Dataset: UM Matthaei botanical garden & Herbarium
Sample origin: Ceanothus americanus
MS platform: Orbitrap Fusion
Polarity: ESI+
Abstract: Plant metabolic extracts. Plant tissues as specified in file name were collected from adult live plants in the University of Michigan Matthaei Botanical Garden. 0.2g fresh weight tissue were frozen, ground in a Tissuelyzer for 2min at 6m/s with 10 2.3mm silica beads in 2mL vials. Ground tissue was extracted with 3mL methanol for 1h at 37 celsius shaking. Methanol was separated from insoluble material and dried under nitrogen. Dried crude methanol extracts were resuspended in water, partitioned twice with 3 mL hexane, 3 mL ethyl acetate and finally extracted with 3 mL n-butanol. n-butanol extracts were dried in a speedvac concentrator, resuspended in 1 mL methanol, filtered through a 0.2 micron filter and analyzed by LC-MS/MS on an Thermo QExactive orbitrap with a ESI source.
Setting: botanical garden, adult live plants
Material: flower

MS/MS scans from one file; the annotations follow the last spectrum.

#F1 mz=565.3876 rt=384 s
95.0493 [4.7] C6H7O+,
95.0859 [12.7] C7H11+,
99.0442 [12.0] C5H7O2+,
107.0856 [7.5] C8H11+,
109.1012 [9.7] C8H13+,
111.0441 [51.5] C6H7O2+,
119.0855 [7.4] C9H11+,
121.1011 [14.2] C9H13+,
123.0801 [9.7] C8H11O+,
123.1165 [6.8] C9H15+,
133.1011 [8.8] C10H13+,
135.1166 [14.4] C10H15+,
149.1319 [6.2] C11H17+,
159.1166 [4.3] C12H15+,
161.1318 [4.9] C12H17+,
163.1115 [5.7] C11H15O+,
165.0907 [5.1] C10H13O2+,
173.0959 [13.4] C12H13O+,
175.1122 [4.2] C12H15O+,
187.1474 [6.8] C14H19+,
189.1630 [5.8] C14H21+,
191.1783 [5.6] C14H23+,
201.1271 [5.9] C14H17O+,
203.1797 [4.7] C15H23+,
213.1270 [3.9] C15H17O+,
215.1433 [4.6] C15H19O+,
313.2154 [4.4] C21H29O2+,
369.2779 [4.0] C25H37O2+,
453.3357 [8.3] C30H45O3+,
467.3536 [18.1] C31H47O3+ (C5H6O2 lost),
505.3626 [3.8],
507.3455 [21.1] C33H47O4+ (C3H6O lost),
523.3766 [5.5] C34H51O4+ (C2H2O lost),
529.3665 [6.1] C36H49O3+ (2 H2O lost),
547.3774 [66.1] C36H51O4+ (H2O lost),
565.3878 [100.0] precursor
#F2 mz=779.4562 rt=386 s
69.0703 [14.1] C5H9+,
81.0703 [13.6] C6H9+,
85.0288 [51.8] C4H5O2+,
95.0857 [17.8] C7H11+,
97.0285 [14.0] C5H5O2+,
107.0858 [9.5] C8H11+,
109.1012 [46.3] C8H13+,
119.0857 [13.3] C9H11+,
121.1010 [25.7] C9H13+,
123.1167 [88.4] C9H15+,
127.0392 [30.2] C6H7O3+,
133.1009 [13.1] C10H13+,
135.1164 [28.8] C10H15+,
137.1325 [17.3] C10H17+,
145.0493 [49.1] C6H9O4+,
145.1012 [8.5] C11H13+,
147.1156 [8.2],
149.1320 [13.9] C11H17+,
159.1162 [9.3] C12H15+,
161.1320 [10.7] C12H17+,
163.1477 [18.1] C12H19+,
177.1625 [12.2],
187.1475 [9.2] C14H19+,
189.1635 [14.5] C14H21+,
191.1785 [24.7] C14H23+,
201.1628 [13.7] C15H21+,
203.1789 [23.1] C15H23+,
247.1687 [20.8] C16H23O2+,
315.2310 [21.8] C21H31O2+,
369.2775 [10.7] C25H37O2+,
409.3448 [15.0] C29H45O+,
419.3302 [8.8] C30H43O+,
437.3405 [65.2] C30H45O2+,
455.3502 [100.0] C30H47O3+,
670.4540 [7.6],
746.1093 [8.6]
#F3 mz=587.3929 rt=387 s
73.0289 [52.5] C3H5O2+,
81.0705 [20.0] C6H9+,
95.0860 [25.8] C7H11+,
107.0858 [18.1] C8H11+,
109.1012 [52.9] C8H13+,
115.0389 [19.2] C5H7O3+,
119.0856 [11.7] C9H11+,
121.1012 [24.8] C9H13+,
123.1169 [100.0] C9H15+,
133.1011 [16.9] C10H13+,
135.1167 [37.9] C10H15+,
137.1324 [16.3] C10H17+,
147.1168 [12.9] C11H15+,
149.1325 [23.9] C11H17+,
159.1167 [12.9] C12H15+,
161.1321 [11.9] C12H17+,
163.1480 [21.2] C12H19+,
175.1476 [13.1] C13H19+,
187.0963 [19.5] C9H15O4+,
187.1483 [22.5] C14H19+,
189.1632 [21.0] C14H21+,
191.1058 [13.6] C12H15O2+,
191.1788 [39.9] C14H23+,
201.1627 [17.2] C15H21+,
203.1798 [21.6] C15H23+,
221.1532 [10.6] C14H21O2+,
247.1691 [32.4] C16H23O2+,
315.2296 [20.8],
369.2782 [12.7] C25H37O2+,
437.3412 [72.5] C30H45O2+,
441.3000 [11.3] C28H41O4+,
455.3512 [96.6] C30H47O3+,
467.3500 [10.6] C31H47O3+,
533.3650 [17.9] C35H49O4+ (3 H2O lost),
551.3713 [15.6] C35H51O5+ (2 H2O lost),
587.3906 [52.0] precursor
#F4 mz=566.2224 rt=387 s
89.0601 [26.5] C4H9O2+,
111.0442 [3.9],
135.1170 [2.7],
140.8284 [2.5],
149.0231 [100.0] C8H5O3+,
189.0542 [7.0] C11H9O3+,
193.0490 [11.5] C10H9O4+,
207.0650 [33.3] C11H11O4+,
237.0755 [10.0] C12H13O5+,
239.2974 [2.4],
251.0898 [6.3],
281.1021 [14.0] C14H17O6+,
295.1174 [28.4] C15H19O6+,
344.7959 [2.3],
443.1344 [5.7],
473.1428 [8.4] C24H25O10+ (C3H11NO2 lost),
508.3521 [4.1],
524.7015 [2.6],
531.1851 [7.2] C27H31O11+ (H2O + NH3 lost),
548.3799 [8.9]
#F5 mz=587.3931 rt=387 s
73.0289 [57.5] C3H5O2+,
81.0703 [20.0] C6H9+,
95.0859 [32.3] C7H11+,
107.0855 [14.9] C8H11+,
109.1012 [49.5] C8H13+,
115.0390 [32.7] C5H7O3+,
119.0855 [9.9] C9H11+,
121.1012 [33.4] C9H13+,
123.1168 [100.0] C9H15+,
133.0493 [10.8] C5H9O4+,
133.1009 [16.1] C10H13+,
135.1166 [35.0] C10H15+,
137.1324 [19.6] C10H17+,
147.1163 [10.2] C11H15+,
149.1321 [19.6] C11H17+,
159.1166 [15.4] C12H15+,
161.1326 [16.9] C12H17+,
163.1480 [20.3] C12H19+,
177.1634 [12.1] C13H21+,
187.0964 [12.5] C9H15O4+,
187.1478 [19.1] C14H19+,
189.1634 [18.5] C14H21+,
191.1064 [12.4] C12H15O2+,
191.1791 [36.1] C14H23+,
201.1636 [16.5] C15H21+,
203.1790 [27.5] C15H23+,
245.1532 [15.5] C16H21O2+,
247.1689 [39.9] C16H23O2+,
315.2318 [30.1] C21H31O2+,
369.2782 [15.6] C25H37O2+,
409.3446 [10.5] C29H45O+,
437.3405 [80.6] C30H45O2+,
455.3518 [77.8] C30H47O3+,
533.3608 [17.8] C35H49O4+ (3 H2O lost),
551.3707 [13.7] C35H51O5+ (2 H2O lost),
587.3925 [51.5] precursor
#F6 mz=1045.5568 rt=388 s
73.0290 [7.5] C3H5O2+,
75.0445 [7.2],
85.0288 [23.3] C4H5O2+,
95.0858 [6.1],
97.0287 [26.5] C5H5O2+,
101.0600 [7.3],
109.1014 [14.9] C8H13+,
111.0442 [10.0] C6H7O2+,
115.0390 [21.6] C5H7O3+,
119.0854 [8.4],
121.1015 [6.6],
123.1168 [46.5] C9H15+,
129.0546 [9.5] C6H9O3+,
133.0496 [14.9] C5H9O4+,
135.1167 [10.4] C10H15+,
145.0495 [13.0] C6H9O4+,
147.0648 [16.8] C6H11O4+,
161.1325 [6.8],
187.1481 [6.5] C14H19+,
189.1631 [8.0] C14H21+,
191.1792 [6.2] C14H23+,
201.1631 [7.6] C15H21+,
203.1788 [5.8] C15H23+,
225.0743 [11.3],
243.0856 [5.3] C11H15O6+,
247.1682 [8.7] C16H23O2+,
279.1064 [10.4] C11H19O8+,
295.1009 [8.5] C11H19O9+,
315.2314 [12.0] C21H31O2+,
369.2788 [9.7] C25H37O2+,
391.2827 [13.9] C24H39O4+,
409.3467 [7.9] C29H45O+,
437.3402 [41.0] C30H45O2+,
455.3504 [100.0] C30H47O3+,
533.3575 [9.4],
587.3904 [7.4]
#F7 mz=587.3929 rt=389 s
69.0705 [10.0] C5H9+,
73.0289 [57.9] C3H5O2+,
81.0703 [17.7] C6H9+,
95.0858 [25.4] C7H11+,
107.0856 [12.9] C8H11+,
109.1013 [48.1] C8H13+,
115.0392 [24.1] C5H7O3+,
119.0858 [11.6] C9H11+,
121.1011 [30.3] C9H13+,
123.1168 [100.0] C9H15+,
133.0494 [10.7] C5H9O4+,
133.1013 [15.6] C10H13+,
135.1165 [33.8] C10H15+,
137.1322 [18.3] C10H17+,
147.1163 [12.5] C11H15+,
149.1324 [18.2] C11H17+,
159.1168 [12.5] C12H15+,
161.1320 [14.4] C12H17+,
163.1478 [12.7] C12H19+,
173.1325 [9.8] C13H17+,
175.1476 [12.8] C13H19+,
187.0957 [10.0] C9H15O4+,
187.1478 [22.7] C14H19+,
189.1636 [16.9] C14H21+,
191.1063 [9.7] C12H15O2+,
191.1791 [31.9] C14H23+,
201.1638 [17.4] C15H21+,
203.1794 [23.0] C15H23+,
247.1688 [36.8] C16H23O2+,
315.2313 [20.1] C21H31O2+,
369.2779 [17.5] C25H37O2+,
419.3305 [8.9] C30H43O+,
437.3403 [70.7] C30H45O2+,
455.3517 [50.6] C30H47O3+,
533.3613 [9.7] C35H49O4+ (3 H2O lost),
587.3917 [50.4] precursor
#F8 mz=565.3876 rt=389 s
81.0704 [4.5] C6H9+,
93.0702 [5.1] C7H9+,
95.0494 [4.4] C6H7O+,
95.0860 [10.5] C7H11+,
99.0445 [12.5] C5H7O2+,
107.0857 [6.2] C8H11+,
109.1012 [13.6] C8H13+,
111.0442 [54.3] C6H7O2+,
119.0855 [6.6] C9H11+,
121.1011 [15.1] C9H13+,
123.0802 [11.8] C8H11O+,
123.1167 [6.5] C9H15+,
133.1010 [10.0] C10H13+,
135.0801 [5.8] C9H11O+,
135.1165 [18.9] C10H15+,
137.1321 [4.7] C10H17+,
149.1326 [4.5] C11H17+,
161.1319 [4.8] C12H17+,
163.1113 [5.1] C11H15O+,
163.1479 [4.6] C12H19+,
165.0908 [5.9] C10H13O2+,
173.0962 [17.2] C12H13O+,
187.1474 [5.1] C14H19+,
189.1639 [5.0] C14H21+,
191.1791 [7.9] C14H23+,
201.1269 [5.8] C14H17O+,
201.1631 [4.4] C15H21+,
203.1791 [7.1] C15H23+,
215.1423 [4.4] C15H19O+,
453.3376 [12.0] C30H45O3+,
467.3500 [14.8] C31H47O3+ (C5H6O2 lost),
507.3471 [21.2] C33H47O4+ (C3H6O lost),
523.3752 [4.7] C34H51O4+ (C2H2O lost),
529.3648 [5.3] C36H49O3+ (2 H2O lost),
547.3770 [65.6] C36H51O4+ (H2O lost),
565.3879 [100.0] precursor
#F9 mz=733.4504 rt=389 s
71.0497 [46.6] C4H7O+,
81.0700 [10.4] C6H9+,
85.0288 [100.0] C4H5O2+,
95.0856 [10.1] C7H11+,
99.0442 [7.7] C5H7O2+,
109.1012 [38.1] C8H13+,
111.0440 [11.7] C6H7O2+,
115.0390 [17.9] C5H7O3+,
115.9983 [5.3],
117.0550 [10.1] C5H9O3+,
121.1011 [13.8] C9H13+,
123.1168 [58.7] C9H15+,
129.0546 [60.3] C6H9O3+,
133.1011 [9.6] C10H13+,
135.1170 [16.2] C10H15+,
137.1324 [11.2] C10H17+,
145.0490 [6.2] C6H9O4+,
147.0651 [18.8] C6H11O4+,
147.1171 [7.6] C11H15+,
149.1321 [7.5] C11H17+,
150.0173 [5.1],
163.1478 [11.4] C12H19+,
187.1476 [18.2] C14H19+,
191.1797 [9.0] C14H23+,
201.1626 [6.5],
203.1787 [9.3] C15H23+,
225.0756 [12.5] C11H13O5+,
247.1689 [15.2] C16H23O2+,
315.2325 [9.8] C21H31O2+,
437.3409 [32.1] C30H45O2+,
455.3524 [35.3] C30H47O3+,
733.4499 [8.3] precursor
#F10 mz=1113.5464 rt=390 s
81.0703 [10.5] C6H9+,
83.0496 [30.0] C5H7O+,
85.0288 [31.1] C4H5O2+,
95.0859 [10.3] C7H11+,
97.0289 [11.8] C5H5O2+,
105.0184 [42.1] C3H5O4+,
107.0858 [12.0] C8H11+,
109.0287 [15.6] C6H5O2+,
109.1013 [25.3] C8H13+,
111.0441 [43.4] C6H7O2+,
121.1015 [14.4] C9H13+,
123.1168 [68.9] C9H15+,
127.0388 [54.8] C6H7O3+,
135.1167 [16.1] C10H15+,
137.1323 [8.1] C10H17+,
145.0492 [15.6] C6H9O4+,
147.1165 [10.7] C11H15+,
149.1324 [9.6] C11H17+,
159.1163 [9.3] C12H15+,
161.1327 [12.2] C12H17+,
163.1478 [12.2] C12H19+,
171.0651 [16.4] C8H11O4+,
187.1477 [12.8] C14H19+,
189.1633 [14.8] C14H21+,
191.1792 [19.9] C14H23+,
201.1633 [12.3] C15H21+,
203.1792 [16.6] C15H23+,
213.0390 [9.9] C9H9O6+,
231.0490 [20.0] C9H11O7+,
231.0859 [8.2] C10H15O6+,
247.1686 [20.8] C16H23O2+,
315.2318 [16.1] C21H31O2+,
369.2796 [9.1] C25H37O2+,
437.3400 [100.0],
455.3510 [56.1],
545.3640 [12.7]
#F11 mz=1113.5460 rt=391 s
81.0702 [11.5] C6H9+,
83.0496 [31.6] C5H7O+,
85.0287 [37.9] C4H5O2+,
87.0082 [11.1] C3H3O3+,
95.0859 [10.5] C7H11+,
97.0287 [12.4] C5H5O2+,
105.0184 [46.3] C3H5O4+,
107.0857 [8.0] C8H11+,
109.0286 [15.7] C6H5O2+,
109.1011 [21.2] C8H13+,
111.0441 [41.7] C6H7O2+,
121.1009 [15.7] C9H13+,
123.1168 [56.7] C9H15+,
127.0387 [44.0] C6H7O3+,
133.1010 [8.1] C10H13+,
135.1163 [19.5] C10H15+,
137.1320 [10.1] C10H17+,
145.0493 [19.6] C6H9O4+,
147.1166 [11.2] C11H15+,
149.1324 [10.7] C11H17+,
161.1322 [9.8] C12H17+,
163.1475 [8.4] C12H19+,
171.0652 [17.6] C8H11O4+,
187.1478 [8.5] C14H19+,
189.1635 [9.6] C14H21+,
191.1785 [15.9] C14H23+,
201.1634 [12.6] C15H21+,
203.1786 [19.0] C15H23+,
231.0493 [18.1] C9H11O7+,
231.0855 [9.2] C10H15O6+,
247.1689 [25.0] C16H23O2+,
315.2300 [11.8] C19H32NaO2+,
369.2788 [8.6] C25H37O2+,
437.3405 [100.0],
455.3508 [58.4],
545.3605 [9.6]
#F12 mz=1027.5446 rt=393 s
81.0703 [12.0] C6H9+,
83.0496 [10.0] C5H7O+,
85.0288 [89.1] C4H5O2+,
95.0857 [21.9] C7H11+,
97.0286 [15.7] C5H5O2+,
107.0858 [10.2] C8H11+,
109.1012 [31.0] C8H13+,
111.0440 [11.8] C6H7O2+,
119.0854 [8.1] C9H11+,
121.1012 [20.4] C9H13+,
123.1168 [77.9] C9H15+,
127.0389 [30.7] C6H7O3+,
133.1012 [11.7] C10H13+,
135.1167 [27.0] C10H15+,
137.1323 [14.0] C10H17+,
145.0492 [42.1] C6H9O4+,
147.1169 [10.1] C11H15+,
149.1324 [13.6] C11H17+,
159.1163 [8.6] C12H15+,
161.1321 [11.8] C12H17+,
163.0598 [7.7] C6H11O5+,
163.1479 [12.5] C12H19+,
171.0648 [49.7] C8H11O4+,
173.1322 [7.6] C13H17+,
175.1479 [9.1] C13H19+,
187.1478 [16.0] C14H19+,
189.1631 [18.8] C14H21+,
191.1790 [20.7] C14H23+,
201.1636 [13.2] C15H21+,
203.1789 [21.9] C15H23+,
247.1686 [23.6] C16H23O2+,
315.2308 [17.5] C21H31O2+,
369.2762 [11.2],
409.3452 [9.1] C29H45O+,
437.3404 [100.0] C30H45O2+,
455.3509 [63.2] C30H47O3+
#F13 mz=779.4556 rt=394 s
69.0704 [9.2] C5H9+,
81.0703 [12.2] C6H9+,
85.0288 [100.0] C4H5O2+,
95.0858 [21.5] C7H11+,
97.0287 [27.1] C5H5O2+,
107.0856 [10.4] C8H11+,
109.0284 [9.5] C6H5O2+,
109.1013 [46.7] C8H13+,
119.0855 [9.4] C9H11+,
121.1011 [22.7] C9H13+,
123.1167 [53.1] C9H15+,
127.0389 [40.7] C6H7O3+,
133.1009 [10.9] C10H13+,
135.1166 [25.3] C10H15+,
137.1322 [17.4] C10H17+,
145.0492 [68.2] C6H9O4+,
147.1165 [8.5] C11H15+,
149.1322 [15.2] C11H17+,
159.1165 [9.7] C12H15+,
161.1321 [10.0] C12H17+,
163.0597 [10.5] C6H11O5+,
163.1479 [12.2] C12H19+,
173.1321 [8.6] C13H17+,
175.1478 [9.9] C13H19+,
187.1478 [16.4] C14H19+,
189.1634 [13.3] C14H21+,
191.1790 [20.5] C14H23+,
201.1633 [12.8] C15H21+,
203.1791 [15.7] C15H23+,
245.1532 [9.2] C16H21O2+,
247.1687 [17.2] C16H23O2+,
315.2315 [11.5] C21H31O2+,
369.2781 [13.0] C25H37O2+,
419.3303 [9.8] C30H43O+,
437.3404 [55.3] C30H45O2+,
455.3509 [41.9] C30H47O3+
#F14 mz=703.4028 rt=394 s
69.0705 [16.5] C5H9+,
81.0704 [17.7] C6H9+,
85.0288 [31.1] C4H5O2+,
95.0858 [39.6] C7H11+,
105.0183 [15.6] C3H5O4+,
107.0857 [15.4] C8H11+,
109.0287 [16.1] C6H5O2+,
109.1013 [57.1] C8H13+,
121.1013 [33.8] C9H13+,
123.1168 [100.0] C9H15+,
127.0389 [41.1] C6H7O3+,
135.1166 [35.1] C10H15+,
137.1324 [22.1] C10H17+,
145.0492 [18.0] C6H9O4+,
147.1166 [19.3] C11H15+,
149.1325 [22.5] C11H17+,
159.1163 [16.7] C12H15+,
161.1320 [15.0] C12H17+,
163.1478 [18.9] C12H19+,
171.0650 [17.0] C8H11O4+,
173.1324 [12.1] C13H17+,
175.1479 [12.1] C13H19+,
187.1476 [31.2] C14H19+,
189.1631 [25.6] C14H21+,
191.1068 [12.3] C12H15O2+,
191.1791 [35.7] C14H23+,
201.1635 [23.9] C15H21+,
203.1794 [27.8] C15H23+,
231.0501 [12.7] C9H11O7+,
245.1530 [14.9] C16H21O2+,
247.1690 [39.9] C16H23O2+,
315.2317 [13.5] C21H31O2+,
369.2788 [22.8] C25H37O2+,
419.3308 [16.0] C30H43O+,
437.3404 [96.7],
455.3504 [17.6]
#F15 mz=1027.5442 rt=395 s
81.0703 [12.6] C6H9+,
83.0495 [11.4] C5H7O+,
85.0288 [89.8] C4H5O2+,
95.0858 [21.8] C7H11+,
97.0286 [16.3] C5H5O2+,
107.0856 [9.4] C8H11+,
109.1012 [39.3] C8H13+,
111.0442 [10.7] C6H7O2+,
119.0853 [9.3] C9H11+,
121.1011 [21.6] C9H13+,
123.1167 [76.9] C9H15+,
127.0389 [31.9] C6H7O3+,
133.1010 [12.5] C10H13+,
135.1166 [27.2] C10H15+,
137.1323 [13.6] C10H17+,
145.0493 [40.2] C6H9O4+,
147.1164 [9.8] C11H15+,
149.1322 [16.4] C11H17+,
159.1164 [9.7] C12H15+,
161.1321 [12.7] C12H17+,
163.0598 [8.8] C6H11O5+,
163.1479 [12.7] C12H19+,
171.0648 [55.9] C8H11O4+,
175.1479 [8.2] C13H19+,
187.1479 [15.1] C14H19+,
189.1633 [19.2] C14H21+,
191.1790 [20.3] C14H23+,
201.1635 [14.9] C15H21+,
203.1790 [20.5] C15H23+,
247.1685 [26.6] C16H23O2+,
315.2314 [16.7] C21H31O2+,
369.2781 [11.9] C25H37O2+,
377.3199 [8.0] C28H41+,
409.3455 [8.3] C29H45O+,
437.3404 [100.0] C30H45O2+,
455.3511 [65.4] C30H47O3+
#F16 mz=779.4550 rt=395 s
69.0704 [10.9] C5H9+,
81.0702 [11.9] C6H9+,
85.0288 [100.0] C4H5O2+,
95.0858 [22.1] C7H11+,
97.0287 [24.8] C5H5O2+,
107.0857 [11.9] C8H11+,
109.0285 [10.4] C6H5O2+,
109.1012 [44.8] C8H13+,
119.0854 [10.9] C9H11+,
121.1012 [19.5] C9H13+,
123.1168 [52.3] C9H15+,
127.0389 [43.3] C6H7O3+,
133.1012 [10.6] C10H13+,
135.1165 [25.3] C10H15+,
137.1323 [16.1] C10H17+,
145.0492 [69.5] C6H9O4+,
147.1167 [9.6] C11H15+,
149.1323 [14.3] C11H17+,
161.1323 [11.7] C12H17+,
163.0598 [9.9] C6H11O5+,
163.1475 [10.2] C12H19+,
173.1319 [9.6] C13H17+,
175.1477 [9.6] C13H19+,
177.1635 [8.4] C13H21+,
187.1478 [15.4] C14H19+,
189.1635 [15.6] C14H21+,
191.1789 [18.8] C14H23+,
201.1633 [14.7] C15H21+,
203.1792 [17.2] C15H23+,
245.1534 [9.7] C16H21O2+,
247.1688 [16.8] C16H23O2+,
315.2309 [10.8] C21H31O2+,
369.2778 [13.9] C25H37O2+,
377.3201 [9.2] C28H41+,
437.3404 [67.4] C30H45O2+,
455.3511 [40.9] C30H47O3+
#F17 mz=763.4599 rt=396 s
57.0343 [8.0] C3H5O+,
69.0704 [6.3] C5H9+,
71.0497 [37.4] C4H7O+,
75.0447 [6.8] C3H7O2+,
81.0702 [6.7] C6H9+,
85.0288 [100.0] C4H5O2+,
95.0857 [12.0] C7H11+,
107.0857 [8.2] C8H11+,
109.1012 [27.2] C8H13+,
111.0441 [8.5] C6H7O2+,
119.0855 [8.4] C9H11+,
121.1013 [11.5] C9H13+,
123.1169 [28.9] C9H15+,
127.0391 [8.8] C6H7O3+,
129.0545 [58.6] C6H9O3+,
133.1013 [6.6] C10H13+,
135.1168 [11.7] C10H15+,
137.1322 [9.5] C10H17+,
145.0495 [6.1] C6H9O4+,
147.0652 [21.0] C6H11O4+,
149.1320 [9.9] C11H17+,
159.1165 [7.3] C12H15+,
163.0603 [5.9] C6H11O5+,
163.1481 [5.4] C12H19+,
173.1323 [6.0] C13H17+,
187.1481 [10.6] C14H19+,
189.1637 [8.3] C14H21+,
191.1788 [12.6] C14H23+,
201.1639 [6.2] C15H21+,
203.1789 [8.6] C15H23+,
247.1687 [7.4] C16H23O2+,
369.2773 [10.7] C25H37O2+,
419.3271 [5.4],
437.3416 [23.5] C30H45O2+,
455.3514 [8.1] C30H47O3+,
763.4617 [6.8] precursor
#F18 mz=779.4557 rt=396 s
69.0341 [10.9] C4H5O+,
69.0705 [10.5] C5H9+,
81.0704 [15.4] C6H9+,
85.0288 [100.0] C4H5O2+,
95.0857 [21.4] C7H11+,
97.0286 [21.0] C5H5O2+,
107.0855 [10.4] C8H11+,
109.0284 [10.3] C6H5O2+,
109.1013 [49.9] C8H13+,
119.0855 [9.7] C9H11+,
121.1012 [19.8] C9H13+,
123.1168 [56.6] C9H15+,
127.0388 [47.9] C6H7O3+,
133.1005 [10.5] C10H13+,
135.1166 [29.5] C10H15+,
137.1322 [20.5] C10H17+,
145.0493 [75.0] C6H9O4+,
147.1163 [9.1] C11H15+,
149.1319 [15.0] C11H17+,
159.1165 [9.8] C12H15+,
161.1328 [11.4] C12H17+,
163.0596 [10.9] C6H11O5+,
163.1474 [14.3] C12H19+,
187.1479 [14.2] C14H19+,
189.1630 [14.5] C14H21+,
191.1791 [23.6] C14H23+,
201.1633 [16.9] C15H21+,
203.1792 [17.2] C15H23+,
245.1529 [9.6] C16H21O2+,
247.1685 [18.9] C16H23O2+,
315.2304 [12.0] C21H31O2+,
369.2787 [16.4] C25H37O2+,
377.3205 [10.1] C28H41+,
419.3278 [13.4],
437.3402 [72.2] C30H45O2+,
455.3513 [49.3] C30H47O3+

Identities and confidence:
F1 (565.3876): Ion formula C36H53O5+; adduct and structure open.
F2 (779.4562): Ion formula C42H67O13+; adduct and structure open.
F3 (587.3929): Ion formula C35H55O7+; adduct and structure open.
Structure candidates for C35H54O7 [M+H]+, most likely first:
18-Dehydroursolic acid 3-arabinoside, CC1=C2C3=CCC4C5(C)CCC(OC6OCC(O)C(O)C6O)C(C)(C)C5CCC4(C)C3(C)CCC2(C(=O)O)CCC1C, p=7%
CC1C2C3=CCC4C5(C)CCC(OC6OCC(O)C(O)C6O)C(C)(C)C5CCC4(C)C3(C)CCC23CCC1(C)OC3=O, p=4%
other, p=89%
F4 (566.2224): Ion C27H36NO12+, likely [M+NH4]+ of C27H32O12; structure open. Likely class: Carboxylic acids and derivatives.
F5 (587.3931): Ion formula C35H55O7+; adduct and structure open.
F6 (1045.5568): Tentative: Jujuboside B (C52H84O21, [M+H]+), OCC1OC(OC2C(O)COC(OC3CCC4(C)C(CCC5(C)C4CCC4C6C(C)(O)CC(C=C(C)C)OC67CC45CO7)C3(C)C)C2OC2OC(C)C(O)C(O)C2O)C(OC2OCC(O)C(O)C2O)C(O)C1O, or a close isomer.
F7 (587.3929): Ion formula C35H55O7+; adduct and structure open.
Structure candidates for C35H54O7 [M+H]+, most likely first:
18-Dehydroursolic acid 3-arabinoside, CC1=C2C3=CCC4C5(C)CCC(OC6OCC(O)C(O)C6O)C(C)(C)C5CCC4(C)C3(C)CCC2(C(=O)O)CCC1C, p=7%
CC1C2C3=CCC4C5(C)CCC(OC6OCC(O)C(O)C6O)C(C)(C)C5CCC4(C)C3(C)CCC23CCC1(C)OC3=O, p=4%
other, p=89%
F8 (565.3876): Ion formula C36H53O5+; adduct and structure open.
F9 (733.4504): Ion C41H65O11+, likely [M+H]+ of C41H64O11; structure open. Likely class: Prenol lipids.
F10 (1113.5464): Ion formula C53H86NaO23+; adduct and structure open. This ion alone may not settle the call.
F11 (1113.5460): Ion formula C53H86NaO23+; adduct and structure open. This ion alone may not settle the call.
F12 (1027.5446): Ion formula C52H83O20+; adduct and structure open. Likely class: Prenol lipids.
F13 (779.4556): Ion formula C42H67O13+; adduct and structure open.
F14 (703.4028): Ion formula C37H60NaO11+; adduct and structure open. This ion alone may not settle the call.
F15 (1027.5442): Ion formula C52H83O20+; adduct and structure open. Likely class: Prenol lipids.
F16 (779.4550): Ion formula C42H67O13+; adduct and structure open.
F17 (763.4599): Ion formula C42H67O12+; adduct and structure open.
F18 (779.4557): Ion formula C42H67O13+; adduct and structure open.
